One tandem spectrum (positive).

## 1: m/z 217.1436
large, over 20%: [91.0527 [C7H7+], 125.0950 [C8H13O+ (loss of C3H8O3)], 173.0862, 176.0489, 199.1335 [C11H19O3+ (loss of H2O)]]
-> Best ion formula, uncertain: C11H21O4+. Retention time: 4.5 min.
Ranked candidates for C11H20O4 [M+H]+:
4-(dimethoxymethyl)-2,2,5,5-tetramethyloxolan-3-one, COC(OC)C1C(=O)C(C)(C)OC1(C)C (7%)
methyl 4-(2-hydroxy-6-methyloxan-2-yl)butanoate, COC(=O)CCCC1(O)CCCC(C)O1 (4%)
other (89%)

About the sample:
Organism: Homo sapiens
Mass spectrometer: maXis
Study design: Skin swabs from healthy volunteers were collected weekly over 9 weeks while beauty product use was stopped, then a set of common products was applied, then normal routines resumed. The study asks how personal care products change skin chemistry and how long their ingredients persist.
Material: skin swab, Foot
Treatment: personal products resumed
Time: week 9
Clinical group: healthy
Method: C18 positive ESI, maXis Q-TOF
Dataset: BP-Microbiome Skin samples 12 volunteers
